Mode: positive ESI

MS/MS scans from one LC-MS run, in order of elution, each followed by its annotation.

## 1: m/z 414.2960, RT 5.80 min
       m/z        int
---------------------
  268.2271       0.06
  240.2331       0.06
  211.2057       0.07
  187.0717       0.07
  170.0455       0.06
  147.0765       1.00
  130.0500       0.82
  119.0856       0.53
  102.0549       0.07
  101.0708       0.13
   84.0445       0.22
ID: Likely formula C21H39N3O5 ([M+H]+, ion C21H40N3O5+). Likely class: Carboxylic acids and derivatives. Confidence 0.93.
Assigned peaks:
84.0445 C4H6NO+
101.0708 C4H9N2O+
102.0549 C4H8NO2+
119.0856 C9H11+
130.0500 C5H8NO3+
147.0765 C5H11N2O3+
170.0455 C7H8NO4+
187.0717 C7H11N2O4+
211.2057 C14H27O+
240.2331 C15H30NO+ (loss of C6H10N2O4)
268.2271 C16H30NO2+ (loss of C5H10N2O3)
Candidates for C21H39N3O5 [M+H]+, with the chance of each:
9% CCCCCCCCCCCCCC(=O)NC(CCC(N)=O)C(=O)NCC(=O)O (in silico)
8% CCCCCCCCCCCCCC(=O)NCC(=O)NC(CCC(N)=O)C(=O)O (in silico)
83% something else

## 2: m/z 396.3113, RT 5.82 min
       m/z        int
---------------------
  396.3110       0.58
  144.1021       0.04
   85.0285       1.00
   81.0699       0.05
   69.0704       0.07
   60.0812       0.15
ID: Ion formula C23H42NO4+; adduct and structure open. Likely class: Fatty Acyls. Confidence 1.00.
Assigned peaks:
60.0812 C3H10N+
69.0704 C5H9+
81.0699 C6H9+
85.0285 C4H5O2+
144.1021 C7H14NO2+
396.3110 precursor

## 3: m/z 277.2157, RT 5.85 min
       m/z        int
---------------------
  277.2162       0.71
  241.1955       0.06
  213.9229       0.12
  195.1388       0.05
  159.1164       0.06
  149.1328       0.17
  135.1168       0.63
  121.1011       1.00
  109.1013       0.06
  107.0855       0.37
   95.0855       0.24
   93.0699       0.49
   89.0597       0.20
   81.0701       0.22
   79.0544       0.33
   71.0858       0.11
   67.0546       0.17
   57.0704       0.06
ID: Ion formula C18H29O2+; adduct and structure open. Likely class: Fatty Acyls. Confidence 1.00.
Assigned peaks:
57.0704 C4H9+
67.0546 C5H7+
71.0858 C5H11+
79.0544 C6H7+ (loss of C12H22O2)
81.0701 C6H9+ (loss of C12H20O2)
93.0699 C7H9+ (loss of C11H20O2)
95.0855 C7H11+ (loss of C11H18O2)
107.0855 C8H11+ (loss of C10H18O2)
109.1013 C8H13+ (loss of C10H16O2)
121.1011 C9H13+ (loss of C9H16O2)
135.1168 C10H15+ (loss of C8H14O2)
149.1328 C11H17+ (loss of C7H12O2)
159.1164 C12H15+ (loss of C6H14O2)
195.1388 C12H19O2+ (loss of C6H10)
241.1955 C18H25+ (loss of 2 H2O)
277.2162 precursor

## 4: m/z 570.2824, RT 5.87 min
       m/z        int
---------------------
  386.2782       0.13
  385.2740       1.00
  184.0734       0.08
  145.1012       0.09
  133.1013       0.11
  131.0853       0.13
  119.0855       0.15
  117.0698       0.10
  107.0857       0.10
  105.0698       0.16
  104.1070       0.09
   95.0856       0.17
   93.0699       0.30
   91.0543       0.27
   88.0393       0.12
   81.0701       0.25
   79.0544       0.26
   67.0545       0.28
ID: [M+H]+ of C28H44NO9P. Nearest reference: LPS 22:6; the fit is partial. Double-bond position and branching are not determined. Belongs to lysophosphatidylserine.
Assigned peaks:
91.0543 C7H7+
93.0699 C7H9+
95.0856 C7H11+
105.0698 C8H9+
107.0857 C8H11+
117.0698 C9H9+
119.0855 C9H11+
131.0853 C10H11+
133.1013 C10H13+
145.1012 C11H13+
385.2740 C25H37O3+ (loss of C3H8NO6P)

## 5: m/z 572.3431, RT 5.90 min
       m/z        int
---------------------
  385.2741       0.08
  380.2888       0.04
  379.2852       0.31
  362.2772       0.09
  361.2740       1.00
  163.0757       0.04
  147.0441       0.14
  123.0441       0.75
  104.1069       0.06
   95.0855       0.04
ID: Likely formula C29H46O10 ([M+NH4]+, ion C29H50NO10+). Confidence 0.97.
Assigned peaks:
95.0855 C7H11+
123.0441 C7H7O2+
147.0441 C9H7O2+
163.0757 C10H11O2+
361.2740 C23H37O3+
379.2852 C23H39O4+ (loss of C6H11NO6)
Candidates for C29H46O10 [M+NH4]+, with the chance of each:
17% O=C(O)CCCCCCCCCCCCCCCCc1cc(O)cc(OC2OC(C(=O)O)C(O)C(O)C2O)c1 (in silico)
83% something else

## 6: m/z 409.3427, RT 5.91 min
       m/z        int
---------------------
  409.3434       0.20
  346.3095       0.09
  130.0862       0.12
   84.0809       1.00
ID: Likely formula C24H44N2O3 ([M+H]+, ion C24H45N2O3+). Likely class: Carboxylic acids and derivatives. Confidence 0.99.
Assigned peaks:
84.0809 C5H10N+
130.0862 C6H12NO2+
346.3095 C23H40NO+ (loss of CH5NO2)
409.3434 precursor

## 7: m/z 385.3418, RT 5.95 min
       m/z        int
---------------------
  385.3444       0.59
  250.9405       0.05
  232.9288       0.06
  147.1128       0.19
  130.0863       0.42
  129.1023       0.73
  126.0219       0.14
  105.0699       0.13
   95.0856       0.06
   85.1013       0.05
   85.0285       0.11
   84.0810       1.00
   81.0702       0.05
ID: Neutral formula C22H44N2O3 ([M+H]+); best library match Lys-C16:0, SMILES CCCCCCCCCCCCCCCC(=O)NC(CCCCN)C(=O)O. Could also be CCCCCCCCCCCCCCCC(=O)NCCCCC(N)C(=O)O. Belongs to Organic acids and derivatives / Carboxylic acids and derivatives.
Assigned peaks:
81.0702 C6H9+
84.0810 C5H10N+
85.1013 C6H13+
95.0856 C7H11+
129.1023 C6H13N2O+
130.0863 C6H12NO2+
147.1128 C6H15N2O2+
385.3444 precursor

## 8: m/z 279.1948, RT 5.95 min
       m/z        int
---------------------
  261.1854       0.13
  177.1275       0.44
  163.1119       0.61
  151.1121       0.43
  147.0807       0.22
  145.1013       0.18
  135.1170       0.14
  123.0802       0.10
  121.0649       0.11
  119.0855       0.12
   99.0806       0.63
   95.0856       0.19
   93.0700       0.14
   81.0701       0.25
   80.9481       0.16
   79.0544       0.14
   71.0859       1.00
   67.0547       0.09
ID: Level 3: related to FA 18:3;O, with -CH4 (-16.0313 Da). That gives C17H26O3 ([M+H]+). The scaffold is a hypothesis.
Assigned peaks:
67.0547 C5H7+
71.0859 C5H11+
79.0544 C6H7+
81.0701 C6H9+ (loss of C11H18O3)
93.0700 C7H9+ (loss of C10H18O3)
95.0856 C7H11+ (loss of C10H16O3)
99.0806 C6H11O+ (loss of C11H16O2)
119.0855 C9H11+ (loss of C8H16O3)
121.0649 C8H9O+ (loss of C9H18O2)
135.1170 C10H15+ (loss of C7H12O3)
145.1013 C11H13+ (loss of C6H14O3)
147.0807 C10H11O+ (loss of C7H16O2)
151.1121 C10H15O+ (loss of C7H12O2)
163.1119 C11H15O+ (loss of C6H12O2)
177.1275 C12H17O+ (loss of C5H10O2)
261.1854 C17H25O2+ (loss of H2O)

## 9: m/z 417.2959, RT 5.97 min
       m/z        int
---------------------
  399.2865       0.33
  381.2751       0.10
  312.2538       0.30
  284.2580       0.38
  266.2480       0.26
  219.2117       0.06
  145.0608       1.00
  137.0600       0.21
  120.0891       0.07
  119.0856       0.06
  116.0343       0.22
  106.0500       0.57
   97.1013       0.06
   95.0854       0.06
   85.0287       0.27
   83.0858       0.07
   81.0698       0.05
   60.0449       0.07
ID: Likely formula C21H40N2O6 ([M+H]+, ion C21H41N2O6+). Likely class: Carboxylic acids and derivatives. Confidence 0.94.
Assigned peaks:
60.0449 C2H6NO+
81.0698 C6H9+
83.0858 C6H11+
85.0287 C4H5O2+
95.0854 C7H11+
97.1013 C7H13+
106.0500 C3H8NO3+
116.0343 C4H6NO3+
119.0856 C9H11+
137.0600 C8H9O2+
145.0608 C5H9N2O3+
219.2117 C16H27+ (loss of C5H14N2O6)
266.2480 C17H32NO+ (loss of C4H9NO5)
284.2580 C17H34NO2+ (loss of C4H7NO4)
312.2538 C18H34NO3+ (loss of C3H7NO3)
381.2751 C21H37N2O4+ (loss of 2 H2O)
399.2865 C21H39N2O5+ (loss of H2O)
Candidates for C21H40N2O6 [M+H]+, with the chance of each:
15% CCCCCCCCCCCCCC(O)CC(=O)NCC(=O)NC(CO)C(=O)O (in silico)
6% CC(C)CCCCCCCCCCC(O)CC(=O)NCC(=O)NC(CO)C(=O)O (in silico)
79% something else

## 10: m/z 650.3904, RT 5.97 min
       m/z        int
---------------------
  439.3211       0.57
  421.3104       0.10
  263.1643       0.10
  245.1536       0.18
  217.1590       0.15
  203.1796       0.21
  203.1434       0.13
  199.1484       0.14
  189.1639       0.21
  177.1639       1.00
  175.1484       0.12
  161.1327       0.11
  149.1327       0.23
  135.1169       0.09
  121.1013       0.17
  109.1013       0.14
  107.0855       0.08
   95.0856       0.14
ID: Likely formula C35H52O10 ([M+NH4]+, ion C35H56NO10+). Confidence 0.90.
Assigned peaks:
95.0856 C7H11+
107.0855 C8H11+
109.1013 C8H13+
121.1013 C9H13+
135.1169 C10H15+
149.1327 C11H17+
161.1327 C12H17+
175.1484 C13H19+
177.1639 C13H21+
189.1639 C14H21+
199.1484 C15H19+
203.1434 C14H19O+
203.1796 C15H23+
217.1590 C15H21O+
245.1536 C16H21O2+
263.1643 C16H23O3+
421.3104 C29H41O2+
439.3211 C29H43O3+

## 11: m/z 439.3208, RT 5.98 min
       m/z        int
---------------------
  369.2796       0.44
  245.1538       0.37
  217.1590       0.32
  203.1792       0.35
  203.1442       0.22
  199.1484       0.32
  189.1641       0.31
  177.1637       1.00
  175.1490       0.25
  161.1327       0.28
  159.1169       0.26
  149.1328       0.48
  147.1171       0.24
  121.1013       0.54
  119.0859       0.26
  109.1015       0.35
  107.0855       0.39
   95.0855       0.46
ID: Ion formula C29H43O3+; adduct and structure open. Confidence 1.00. Co-elutes with 10, which gives this ion as a fragment: possibly formed in the source.
Assigned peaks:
95.0855 C7H11+
107.0855 C8H11+
109.1015 C8H13+
119.0859 C9H11+
121.1013 C9H13+
147.1171 C11H15+
149.1328 C11H17+
159.1169 C12H15+
161.1327 C12H17+
175.1490 C13H19+
177.1637 C13H21+
189.1641 C14H21+
199.1484 C15H19+
203.1442 C14H19O+
203.1792 C15H23+
217.1590 C15H21O+
245.1538 C16H21O2+ (loss of C13H22O)
369.2796 C25H37O2+ (loss of C4H6O)

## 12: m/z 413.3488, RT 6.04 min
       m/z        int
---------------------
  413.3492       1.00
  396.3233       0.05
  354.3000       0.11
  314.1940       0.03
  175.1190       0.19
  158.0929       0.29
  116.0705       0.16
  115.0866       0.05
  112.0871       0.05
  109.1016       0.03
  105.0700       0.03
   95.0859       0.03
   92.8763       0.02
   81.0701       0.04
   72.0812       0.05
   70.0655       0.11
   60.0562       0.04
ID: [M+H]+, C22H44N4O3, CCCCCCCCCCCCCCCC(=O)NC(CCCNC(=N)N)C(=O)O, C16:0 N-Acyl Arginine [level 2] Branching and double-bond position are not determined by this spectrum.
Assigned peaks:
70.0655 C4H8N+
72.0812 C4H10N+
81.0701 C6H9+
95.0859 C7H11+
109.1016 C8H13+
112.0871 C5H10N3+
115.0866 C5H11N2O+
116.0705 C5H10NO2+
158.0929 C6H12N3O2+
175.1190 C6H15N4O2+
354.3000 C21H40NO3+ (loss of CH5N3)
396.3233 C22H42N3O3+ (loss of NH3)
413.3492 precursor

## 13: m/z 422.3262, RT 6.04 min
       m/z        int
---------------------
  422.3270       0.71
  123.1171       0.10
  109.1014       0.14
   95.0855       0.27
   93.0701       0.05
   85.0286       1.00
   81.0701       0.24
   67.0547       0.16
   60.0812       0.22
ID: Ion formula C25H44NO4+; adduct and structure open. Likely class: Fatty Acyls. Confidence 1.00.
Assigned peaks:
60.0812 C3H10N+
67.0547 C5H7+
81.0701 C6H9+
85.0286 C4H5O2+
93.0701 C7H9+
95.0855 C7H11+
109.1014 C8H13+
123.1171 C9H15+
422.3270 precursor

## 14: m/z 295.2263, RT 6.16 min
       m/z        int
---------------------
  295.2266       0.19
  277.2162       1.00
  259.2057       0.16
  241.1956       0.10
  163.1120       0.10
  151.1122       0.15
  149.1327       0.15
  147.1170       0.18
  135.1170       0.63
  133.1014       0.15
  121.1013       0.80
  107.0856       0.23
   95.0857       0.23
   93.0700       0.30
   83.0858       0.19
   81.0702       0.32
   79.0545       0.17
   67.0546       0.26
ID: Ion formula C18H31O3+; adduct and structure open. May be an in-source fragment. Confidence 1.00.
Assigned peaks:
67.0546 C5H7+
79.0545 C6H7+
81.0702 C6H9+
83.0858 C6H11+
93.0700 C7H9+
95.0857 C7H11+
107.0856 C8H11+ (loss of C10H20O3)
121.1013 C9H13+ (loss of C9H18O3)
133.1014 C10H13+ (loss of C8H18O3)
135.1170 C10H15+ (loss of C8H16O3)
147.1170 C11H15+ (loss of C7H16O3)
149.1327 C11H17+ (loss of C7H14O3)
151.1122 C10H15O+ (loss of C8H16O2)
163.1120 C11H15O+ (loss of C7H16O2)
241.1956 C18H25+ (loss of 3 H2O)
259.2057 C18H27O+ (loss of 2 H2O)
277.2162 C18H29O2+ (loss of H2O)
295.2266 precursor

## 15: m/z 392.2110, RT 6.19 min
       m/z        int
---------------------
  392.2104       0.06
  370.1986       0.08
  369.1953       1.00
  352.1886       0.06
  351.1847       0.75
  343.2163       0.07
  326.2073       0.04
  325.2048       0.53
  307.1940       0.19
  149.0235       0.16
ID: Not annotated.

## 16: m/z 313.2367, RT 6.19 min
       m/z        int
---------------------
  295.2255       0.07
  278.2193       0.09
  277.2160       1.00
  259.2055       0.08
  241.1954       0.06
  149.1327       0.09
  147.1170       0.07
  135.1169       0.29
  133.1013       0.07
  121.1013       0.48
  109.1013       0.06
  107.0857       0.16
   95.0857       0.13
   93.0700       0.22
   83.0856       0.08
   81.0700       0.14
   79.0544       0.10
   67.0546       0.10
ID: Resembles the [M+H-H2O]+ spectrum of FA 18:2;O3 (m/z 311.2217); the precursor differs by +H2. That gives C18H33O4+. Likely change: two more hydrogens (a reduced form). The link is tentative.
Assigned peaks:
67.0546 C5H7+
79.0544 C6H7+
81.0700 C6H9+
83.0856 C6H11+
93.0700 C7H9+
95.0857 C7H11+
107.0857 C8H11+
109.1013 C8H13+
121.1013 C9H13+ (loss of C9H20O4)
133.1013 C10H13+ (loss of C8H20O4)
135.1169 C10H15+ (loss of C8H18O4)
147.1170 C11H15+ (loss of C7H18O4)
149.1327 C11H17+ (loss of C7H16O4)
241.1954 C18H25+ (loss of H8O4)
259.2055 C18H27O+ (loss of 3 H2O)
277.2160 C18H29O2+ (loss of 2 H2O)

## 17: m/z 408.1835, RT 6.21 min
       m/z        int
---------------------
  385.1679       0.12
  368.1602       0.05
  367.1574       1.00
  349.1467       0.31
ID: Unassigned.

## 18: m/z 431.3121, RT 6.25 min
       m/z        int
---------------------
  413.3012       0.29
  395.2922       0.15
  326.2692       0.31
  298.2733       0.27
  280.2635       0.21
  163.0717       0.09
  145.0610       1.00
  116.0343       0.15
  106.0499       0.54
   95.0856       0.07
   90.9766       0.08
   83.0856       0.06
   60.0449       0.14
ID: Likely formula C22H42N2O6 ([M+H]+, ion C22H43N2O6+). Likely class: Carboxylic acids and derivatives. Confidence 1.00.
Assigned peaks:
60.0449 C2H6NO+
83.0856 C6H11+
95.0856 C7H11+
106.0499 C3H8NO3+
116.0343 C4H6NO3+
145.0610 C5H9N2O3+
163.0717 C5H11N2O4+
280.2635 C18H34NO+ (loss of C4H9NO5)
298.2733 C18H36NO2+ (loss of C4H7NO4)
326.2692 C19H36NO3+ (loss of C3H7NO3)
395.2922 C22H39N2O4+ (loss of 2 H2O)
413.3012 C22H41N2O5+ (loss of H2O)
Candidates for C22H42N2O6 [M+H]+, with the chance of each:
30% N-3-hydroxy-13-methyl-hexadecanoyl glycyl-serine, CC(C)CCCCCCCCCCCC(O)CC(=O)NCC(=O)NC(CO)C(=O)O
3% CCCCCCCCCCCCCCC(O)CC(=O)NCC(=O)NC(CO)C(=O)O (in silico)
3% CCCC(C)CCCCCCCCCC(O)CC(=O)NCC(=O)NC(CO)C(=O)O
64% something else

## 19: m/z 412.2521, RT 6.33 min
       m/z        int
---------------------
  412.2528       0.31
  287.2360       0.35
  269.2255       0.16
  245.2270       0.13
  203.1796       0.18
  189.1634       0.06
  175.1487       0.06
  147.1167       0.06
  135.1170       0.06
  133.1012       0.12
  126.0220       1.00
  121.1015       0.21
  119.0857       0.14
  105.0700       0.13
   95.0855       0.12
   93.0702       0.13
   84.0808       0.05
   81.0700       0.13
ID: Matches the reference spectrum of FA 20:4 amide of taurine: C22H37NO4S, ion [M+H]+. (N-acyl amide).
Assigned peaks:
81.0700 C6H9+
93.0702 C7H9+
95.0855 C7H11+
105.0700 C8H9+
119.0857 C9H11+
121.1015 C9H13+
126.0220 C2H8NO3S+
133.1012 C10H13+
135.1170 C10H15+
147.1167 C11H15+
175.1487 C13H19+
189.1634 C14H21+
203.1796 C15H23+
245.2270 C18H29+ (loss of C4H9NO4S)
269.2255 C20H29+ (loss of C2H9NO4S)
287.2360 C20H31O+ (loss of C2H7NO3S)
412.2528 precursor

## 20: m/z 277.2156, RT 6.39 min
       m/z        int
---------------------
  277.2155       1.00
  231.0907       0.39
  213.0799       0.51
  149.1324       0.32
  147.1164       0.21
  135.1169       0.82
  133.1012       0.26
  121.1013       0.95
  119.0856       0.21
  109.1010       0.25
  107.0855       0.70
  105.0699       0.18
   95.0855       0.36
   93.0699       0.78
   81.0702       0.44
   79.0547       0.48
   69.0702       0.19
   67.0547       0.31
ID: Ion formula C18H29O2+; adduct and structure open. Likely class: Fatty Acyls. Confidence 1.00.
Assigned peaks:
67.0547 C5H7+
69.0702 C5H9+
79.0547 C6H7+ (loss of C12H22O2)
81.0702 C6H9+ (loss of C12H20O2)
93.0699 C7H9+ (loss of C11H20O2)
95.0855 C7H11+ (loss of C11H18O2)
105.0699 C8H9+ (loss of C10H20O2)
107.0855 C8H11+ (loss of C10H18O2)
109.1010 C8H13+ (loss of C10H16O2)
119.0856 C9H11+ (loss of C9H18O2)
121.1013 C9H13+ (loss of C9H16O2)
133.1012 C10H13+ (loss of C8H16O2)
135.1169 C10H15+ (loss of C8H14O2)
147.1164 C11H15+ (loss of C7H14O2)
149.1324 C11H17+ (loss of C7H12O2)
277.2155 precursor

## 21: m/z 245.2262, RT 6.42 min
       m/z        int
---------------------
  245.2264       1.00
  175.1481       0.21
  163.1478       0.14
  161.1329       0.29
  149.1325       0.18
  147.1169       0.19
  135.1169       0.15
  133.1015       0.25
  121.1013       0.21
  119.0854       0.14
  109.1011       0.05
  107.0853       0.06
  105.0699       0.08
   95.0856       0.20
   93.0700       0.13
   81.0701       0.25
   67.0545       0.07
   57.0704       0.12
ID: Level 4: C18H29+.
Assigned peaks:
57.0704 C4H9+ (loss of C14H20)
67.0545 C5H7+ (loss of C13H22)
81.0701 C6H9+ (loss of C12H20)
93.0700 C7H9+ (loss of C11H20)
95.0856 C7H11+ (loss of C11H18)
105.0699 C8H9+ (loss of C10H20)
107.0853 C8H11+ (loss of C10H18)
109.1011 C8H13+ (loss of C10H16)
119.0854 C9H11+ (loss of C9H18)
121.1013 C9H13+ (loss of C9H16)
133.1015 C10H13+ (loss of C8H16)
135.1169 C10H15+ (loss of C8H14)
147.1169 C11H15+ (loss of C7H14)
149.1325 C11H17+ (loss of C7H12)
161.1329 C12H17+ (loss of C6H12)
163.1478 C12H19+ (loss of C6H10)
175.1481 C13H19+ (loss of C5H10)
245.2264 precursor

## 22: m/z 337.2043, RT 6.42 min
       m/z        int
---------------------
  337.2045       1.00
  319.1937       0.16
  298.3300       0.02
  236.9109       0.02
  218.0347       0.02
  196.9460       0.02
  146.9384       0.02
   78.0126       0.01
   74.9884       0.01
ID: No annotation.

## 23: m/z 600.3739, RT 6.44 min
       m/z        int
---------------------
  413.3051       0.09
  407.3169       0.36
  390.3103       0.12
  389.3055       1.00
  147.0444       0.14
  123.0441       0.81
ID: Likely formula C31H50O10 ([M+NH4]+, ion C31H54NO10+). Confidence 0.95.
Assigned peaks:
123.0441 C7H7O2+
147.0444 C9H7O2+
389.3055 C25H41O3+
407.3169 C25H43O4+ (loss of C6H11NO6)

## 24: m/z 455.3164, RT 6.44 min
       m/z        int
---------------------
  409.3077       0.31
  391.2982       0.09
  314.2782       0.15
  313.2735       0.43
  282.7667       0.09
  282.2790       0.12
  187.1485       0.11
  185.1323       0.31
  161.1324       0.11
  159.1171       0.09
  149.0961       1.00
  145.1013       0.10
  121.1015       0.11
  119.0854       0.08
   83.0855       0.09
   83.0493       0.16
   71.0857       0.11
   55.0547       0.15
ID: Ion formula C29H43O4+; adduct and structure open. Confidence 0.98.
Assigned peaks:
55.0547 C4H7+
71.0857 C5H11+
83.0493 C5H7O+
83.0855 C6H11+
119.0854 C9H11+
121.1015 C9H13+
145.1013 C11H13+
149.0961 C10H13O+
159.1171 C12H15+
161.1324 C12H17+
185.1323 C14H17+
187.1485 C14H19+
313.2735 C19H37O3+ (loss of C10H6O)
391.2982 C28H39O+ (loss of CH2O2 + H2O)
Candidates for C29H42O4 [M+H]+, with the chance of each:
11% CC1(C)CCC2(C(=O)O)CCC3C(=CC(=O)C4C3(C)CCC3C(C)(C)C(=O)CCC34C)C2C1
5% CC1C(=O)CCC2(C)C3=CC(=O)C4C5CC(C)(C)CCC5(C(=O)O)CCC4(C)C3(C)CCC12
3% C=C1CCC2(C(=O)O)CCC3(C)C(=CCC4C5(C)CCC(O)C(C)(C=O)C5CCC43C)C2C1
81% something else

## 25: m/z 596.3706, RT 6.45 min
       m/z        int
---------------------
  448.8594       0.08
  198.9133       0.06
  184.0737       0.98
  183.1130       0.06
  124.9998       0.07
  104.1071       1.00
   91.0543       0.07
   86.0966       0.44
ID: LPC 24:6, C32H54NO7P, [M+H]+; lysophosphatidylcholine by its class-specific fragments.
Assigned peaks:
86.0966 C5H12N+
91.0543 C7H7+
104.1071 C5H14NO+
124.9998 C2H6O4P+
184.0737 C5H15NO4P+

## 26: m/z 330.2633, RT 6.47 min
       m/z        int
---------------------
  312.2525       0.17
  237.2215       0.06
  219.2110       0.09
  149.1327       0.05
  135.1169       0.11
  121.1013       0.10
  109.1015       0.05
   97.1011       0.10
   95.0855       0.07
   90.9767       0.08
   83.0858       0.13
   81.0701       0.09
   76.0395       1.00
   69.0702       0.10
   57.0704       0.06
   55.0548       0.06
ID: [M+H]+ of 3-hydroxyhexadecanoyl glycine (C18H35NO4); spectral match. C(CCCCCC)CCCCCCC(O)CC(=O)NCC(=O)O Chain isomers are possible. Belongs to Organic acids and derivatives / Carboxylic acids and derivatives.
Assigned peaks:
55.0548 C4H7+
57.0704 C4H9+
69.0702 C5H9+
76.0395 C2H6NO2+
81.0701 C6H9+
83.0858 C6H11+
95.0855 C7H11+
97.1011 C7H13+
109.1015 C8H13+
121.1013 C9H13+
135.1169 C10H15+ (loss of C8H21NO4)
149.1327 C11H17+ (loss of C7H19NO4)
219.2110 C16H27+ (loss of C2H9NO4)
237.2215 C16H29O+ (loss of C2H7NO3)
312.2525 C18H34NO3+ (loss of H2O)

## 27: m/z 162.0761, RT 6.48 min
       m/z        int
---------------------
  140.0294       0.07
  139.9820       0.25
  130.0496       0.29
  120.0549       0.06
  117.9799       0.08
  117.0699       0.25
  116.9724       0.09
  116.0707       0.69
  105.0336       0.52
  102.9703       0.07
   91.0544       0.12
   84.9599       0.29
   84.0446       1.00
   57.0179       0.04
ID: Likely formula C6H11NO4 ([M+H]+, ion C6H12NO4+). Likely class: Carboxylic acids and derivatives. Confidence 0.93.
Assigned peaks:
84.0446 C4H6NO+ (loss of C2H6O3)
116.0707 C5H10NO2+ (loss of CH2O2)
130.0496 C5H8NO3+ (loss of CH4O)
Candidates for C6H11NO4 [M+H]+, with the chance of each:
34% Glutamic acid gamma methyl ester, COC(=O)CCC(N)C(=O)O
66% something else

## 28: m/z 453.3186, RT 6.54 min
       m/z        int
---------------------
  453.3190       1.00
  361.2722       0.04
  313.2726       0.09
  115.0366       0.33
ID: Likely formula C24H46O6 ([M+Na]+, ion C24H46NaO6+). Confidence 0.94.
Assigned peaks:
115.0366 C3H8NaO3+
313.2726 C19H37O3+ (loss of C5H9NaO3)
361.2722 C21H38NaO3+ (loss of C3H8O3)
453.3190 precursor

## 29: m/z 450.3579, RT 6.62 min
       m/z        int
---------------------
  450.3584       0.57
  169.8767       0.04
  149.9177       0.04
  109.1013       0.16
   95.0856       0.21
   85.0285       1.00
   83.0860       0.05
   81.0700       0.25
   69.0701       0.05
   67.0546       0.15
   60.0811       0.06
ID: Ion formula C27H48NO4+; adduct and structure open. Likely class: Fatty Acyls. Confidence 1.00.
Assigned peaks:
60.0811 C3H10N+
67.0546 C5H7+
69.0701 C5H9+
81.0700 C6H9+
83.0860 C6H11+
85.0285 C4H5O2+
95.0856 C7H11+
109.1013 C8H13+
450.3584 precursor
